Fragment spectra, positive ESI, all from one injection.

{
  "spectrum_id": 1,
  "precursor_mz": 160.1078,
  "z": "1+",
  "peak_list": [[160.1076, 30, "C6H14N3O2+ precursor"], [128.0814, 4], [118.0858, 5, "C5H12NO2+ (CH2N2 lost)"], [101.0593, 100, "C5H9O2+ (CH5N3 lost)"], [86.0597, 14, "C4H8NO+ (C2H6N2O lost)"], [69.0332, 5, "C4H5O+ (C2H9N3O lost)"], [60.0554, 2], [59.0489, 65, "C3H7O+"]]
}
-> Likely formula C6H13N3O2 ([M+H]+, ion C6H14N3O2+). Likely class: Carboxylic acids and derivatives. (p = 1.00). Retention time: 4.0 min. CE 35.
Ranked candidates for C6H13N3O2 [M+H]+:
  Guanidinobutyric acid methyl ester, COC(=O)CCCNC(=N)N 49%
  something else 51%

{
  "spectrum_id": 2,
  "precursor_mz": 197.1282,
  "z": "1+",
  "peak_list": [[197.1281, 100, "C10H17N2O2+ precursor"], [179.1173, 94, "C10H15N2O+ (H2O lost)"], [151.1224, 52, "C9H15N2+ (CH2O2 lost)"], [137.1069, 19, "C8H13N2+ (C2H4O2 lost)"], [124.8676, 7], [124.0991, 29], [123.0910, 9, "C7H11N2+ (C3H6O2 lost)"], [109.0756, 10, "C6H9N2+ (C4H8O2 lost)"], [97.0758, 11, "C5H9N2+"], [90.9195, 7], [83.9561, 7], [70.0648, 27, "C4H8N+"]]
}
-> Likely formula C10H16N2O2 ([M+H]+, ion C10H17N2O2+). (p = 0.96). Retention time: 4.0 min. CE 35.

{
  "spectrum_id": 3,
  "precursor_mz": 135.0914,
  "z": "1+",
  "peak_list": [[135.0913, 100, "C8H11N2+ precursor"], [128.0902, 4], [108.0807, 5, "C7H10N+ (HCN lost)"], [108.0025, 7], [107.0601, 13, "C6H7N2+ (C2H4 lost)"], [91.0539, 18, "C7H7+ (CH4N2 lost)"], [80.0492, 20, "C5H6N+ (C3H5N lost)"]]
}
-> Ion formula C8H11N2+; adduct and structure open. (p = 0.99). Retention time: 3.7 min. CE 35.

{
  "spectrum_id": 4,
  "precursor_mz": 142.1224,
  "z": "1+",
  "peak_list": [[142.1223, 12, "C8H16NO+ precursor"], [97.0758, 10], [84.0804, 100, "C5H10N+ (C3H6O lost)"], [72.0805, 62, "C4H10N+ (C4H6O lost)"], [58.0649, 10, "C3H8N+ (C5H8O lost)"], [55.0541, 14, "C4H7+ (C4H9NO lost)"]]
}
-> Likely formula C8H15NO ([M+H]+, ion C8H16NO+). (p = 0.96). Retention time: 3.6 min. CE 35.
Ranked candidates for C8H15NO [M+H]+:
  Pelletierine, CC(=O)CC1CCCCN1 16%
  Hygrine, CC(=O)CC1CCCN1C 4%
  something else 80%

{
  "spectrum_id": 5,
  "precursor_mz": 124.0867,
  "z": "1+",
  "peak_list": [[124.0865, 100, "C6H10N3+ precursor"], [112.0389, 4], [107.0600, 41, "C6H7N2+ (NH3 lost)"], [106.0432, 3], [96.0553, 17, "C4H6N3+ (C2H4 lost)"], [96.0441, 5], [93.0444, 7, "C5H5N2+ (CH5N lost)"], [92.0365, 14, "C5H4N2+•"], [87.1028, 3], [83.0602, 4, "C4H7N2+ (C2H3N lost)"], [82.0648, 6, "C5H8N+ (CH2N2 lost)"], [80.0491, 10, "C5H6N+ (CH4N2 lost)"], [76.8721, 2], [68.0493, 7, "C4H6N+ (C2H4N2 lost)"], [67.0413, 3], [58.0416, 3], [57.0445, 29, "C2H5N2+ (C4H5N lost)"]]
}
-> Ion formula C6H10N3+; adduct and structure open. (p = 1.00). Retention time: 4.1 min. CE 35.

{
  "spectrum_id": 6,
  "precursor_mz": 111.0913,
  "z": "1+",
  "peak_list": [[96.0440, 92], [95.0600, 49, "C5H7N2+ (CH4 lost)"], [78.0335, 30], [70.0648, 100, "C4H8N+ (C2H3N lost)"], [68.9221, 7], [68.0492, 21, "C4H6N+ (C2H5N lost)"], [61.0628, 8], [51.0227, 8, "C4H3+ (C2H8N2 lost)"]]
}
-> Ion formula C6H11N2+; adduct and structure open. (p = 1.00). Retention time: 4.3 min. CE 35.

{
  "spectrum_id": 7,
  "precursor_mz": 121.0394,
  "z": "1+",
  "peak_list": [[121.0392, 100, "C6H5N2O+ precursor"], [93.0443, 99, "C5H5N2+ (CO lost)"], [86.8929, 14], [66.0335, 25, "C4H4N+ (C2HNO lost)"]]
}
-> Likely formula C6H4N2O ([M+H]+, ion C6H5N2O+). (p = 0.91). Retention time: 4.1 min. CE 35.

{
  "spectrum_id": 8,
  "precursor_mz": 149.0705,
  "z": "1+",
  "peak_list": [[149.0705, 100, "C8H9N2O+ precursor"], [132.0675, 1], [132.0440, 34, "C8H6NO+ (NH3 lost)"], [126.0548, 1], [121.0758, 1], [108.0440, 2, "C6H6NO+ (C2H3N lost)"], [105.0329, 1], [104.0491, 16, "C7H6N+ (CH3NO lost)"], [96.0440, 1], [95.0488, 3, "C6H7O+ (C2H2N2 lost)"], [77.0383, 1], [65.0384, 1]]
}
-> Ion formula C8H9N2O+; adduct and structure open. (p = 1.00). Retention time: 4.4 min. CE 35.

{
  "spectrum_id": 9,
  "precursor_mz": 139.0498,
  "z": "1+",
  "peak_list": [[139.0497, 67, "C6H7N2O2+ precursor"], [121.0392, 100, "C6H5N2O+ (H2O lost)"], [115.0629, 5], [111.0911, 6], [98.9839, 9], [96.9059, 5], [95.0600, 24, "C5H7N2+ (CO2 lost)"], [93.0443, 93, "C5H5N2+ (CH2O2 lost)"], [80.9568, 5], [70.9804, 4], [68.0491, 8, "C4H6N+ (C2HNO2 lost)"], [66.0336, 9, "C4H4N+ (C2H3NO2 lost)"], [51.0804, 4]]
}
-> Urocanic acid, C6H6N2O2, [M+H]+, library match (level 2). SMILES O=C(O)C=Cc1cnc[nH]1. Class: Organoheterocyclic compounds / Azoles. Retention time: 3.5 min. CE 35.

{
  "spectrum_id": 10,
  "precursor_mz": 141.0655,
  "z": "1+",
  "peak_list": [[133.9172, 26], [116.9710, 29], [110.9968, 26], [99.0913, 76], [82.0649, 65, "C5H8N+ (CHNO2 lost)"], [81.0444, 100, "C4H5N2+ (C2H4O2 lost)"], [70.0648, 24, "C4H8N+ (C2HNO2 lost)"], [57.0029, 28], [55.0540, 41, "C4H7+ (C2H2N2O2 lost)"]]
}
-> Likely formula C6H8N2O2 ([M+H]+, ion C6H9N2O2+). (p = 0.95). Retention time: 3.7 min. CE 35.
Ranked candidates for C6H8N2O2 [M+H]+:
  imidazole propionate, O=C(O)CCc1c[nH]cn1 9%
  CC(=O)OCn1cccn1 (in silico) 5%
  4,5,6,7-tetrahydro-1H-oxadiazolo[3,4-a]pyridin-8-ium-3-one, [O-]c1on[n+]2c1CCCC2 3%
  something else 83%

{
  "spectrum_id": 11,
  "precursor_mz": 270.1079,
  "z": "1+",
  "peak_list": [[127.0496, 20, "C5H7N2O2+"], [99.0549, 16, "C4H7N2O+"], [94.8780, 11], [70.0648, 100, "C4H8N+"], [56.0494, 17, "C3H6N+"]]
}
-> Ion formula C11H16N3O5+; adduct and structure open. Likely class: Carboxylic acids and derivatives. (p = 0.93). Retention time: 3.4 min. CE 35.

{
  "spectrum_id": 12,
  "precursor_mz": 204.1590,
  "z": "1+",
  "peak_list": [[204.1589, 100, "C10H22NO3+ precursor"], [101.0593, 33, "C5H9O2+"], [75.9363, 5], [73.0645, 7, "C4H9O+"], [69.0910, 4], [60.0805, 15, "C3H10N+"], [57.0333, 11, "C3H5O+"], [55.0540, 13, "C4H7+"], [53.0527, 4]]
}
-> Ion formula C10H22NO3+; adduct and structure open. (p = 1.00). Retention time: 3.6 min. CE 35.

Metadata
Sample origin: Homo sapiens
Acquired on: Obitrap ID-X Tribrid
Study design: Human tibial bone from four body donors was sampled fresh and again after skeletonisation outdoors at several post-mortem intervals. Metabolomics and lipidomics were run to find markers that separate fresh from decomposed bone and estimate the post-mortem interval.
Clinical group: deceased body donor
Material: tibial bone
Time: 219 days post-mortem
Decomposition stage: Skeletonised
Method: HILIC, positive ESI, metabolomics
Dataset: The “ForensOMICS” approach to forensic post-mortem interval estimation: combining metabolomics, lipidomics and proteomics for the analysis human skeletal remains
